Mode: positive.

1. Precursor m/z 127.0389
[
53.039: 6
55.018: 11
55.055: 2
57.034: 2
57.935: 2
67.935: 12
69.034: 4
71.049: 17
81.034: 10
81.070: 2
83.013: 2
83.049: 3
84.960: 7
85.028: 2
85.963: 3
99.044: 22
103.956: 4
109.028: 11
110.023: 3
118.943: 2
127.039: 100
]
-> The ion is C6H7O3+. Likely class: Pyrans. Confidence 1.00. Retention 0.1 min.
Peak formulas, by exact mass: m/z 127.039 C6H7O3+ precursor; m/z 109.028 C6H5O2+ (H2O lost); m/z 99.044 C5H7O2+ (CO lost); m/z 85.028 C4H5O2+ (C2H2O lost); m/z 83.049 C5H7O+ (CO2 lost); m/z 83.013 C4H3O2+ (C2H4O lost); m/z 81.034 C5H5O+ (CH2O2 lost); m/z 71.049 C4H7O+ (C2O2 lost); m/z 69.034 C4H5O+ (C2H2O2 lost); m/z 57.034 C3H5O+ (C3H2O2 lost); m/z 55.055 C4H7+ (C2O3 lost); m/z 55.018 C3H3O+ (C3H4O2 lost); m/z 53.039 C4H5+ (C2H2O3 lost)

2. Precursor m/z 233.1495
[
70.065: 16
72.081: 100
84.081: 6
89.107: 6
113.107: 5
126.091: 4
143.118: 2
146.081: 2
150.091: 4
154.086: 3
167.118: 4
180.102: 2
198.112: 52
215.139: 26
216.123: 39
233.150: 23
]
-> The ion is C10H21N2O4+. Confidence 1.00. Retention 0.2 min.
Peak formulas, by exact mass: m/z 233.150 C10H21N2O4+ precursor; m/z 216.123 C10H18NO4+ (NH3 lost); m/z 215.139 C10H19N2O3+ (H2O lost); m/z 198.112 C10H16NO3+ (H2O + NH3 lost); m/z 113.107 C6H13N2+; m/z 89.107 C4H13N2+; m/z 84.081 C5H10N+; m/z 72.081 C4H10N+; m/z 70.065 C4H8N+
Structure candidates for C10H22N2O5 [M+H-H2O]+, most likely first: NCCCCNC1C(O)OC(CO)C(O)C1O (in silico), p=9%; NCCCCNCC(=O)C(O)C(O)C(O)CO (in silico), p=4%; something else, p=87%

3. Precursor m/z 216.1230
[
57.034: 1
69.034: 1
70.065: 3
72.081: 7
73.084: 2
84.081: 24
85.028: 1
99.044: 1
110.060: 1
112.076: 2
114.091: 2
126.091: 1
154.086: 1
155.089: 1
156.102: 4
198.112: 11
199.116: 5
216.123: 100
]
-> The ion is C10H18NO4+. Confidence 0.99. Retention 0.2 min.
Peak formulas, by exact mass: m/z 216.123 C10H18NO4+ precursor; m/z 198.112 C10H16NO3+ (H2O lost); m/z 156.102 C8H14NO2+ (C2H4O2 lost); m/z 126.091 C7H12NO+ (C3H6O3 lost); m/z 114.091 C6H12NO+; m/z 112.076 C6H10NO+; m/z 84.081 C5H10N+; m/z 72.081 C4H10N+; m/z 70.065 C4H8N+

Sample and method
Source given for the study: environmental samples
Acquired on: Q Exactive
Method: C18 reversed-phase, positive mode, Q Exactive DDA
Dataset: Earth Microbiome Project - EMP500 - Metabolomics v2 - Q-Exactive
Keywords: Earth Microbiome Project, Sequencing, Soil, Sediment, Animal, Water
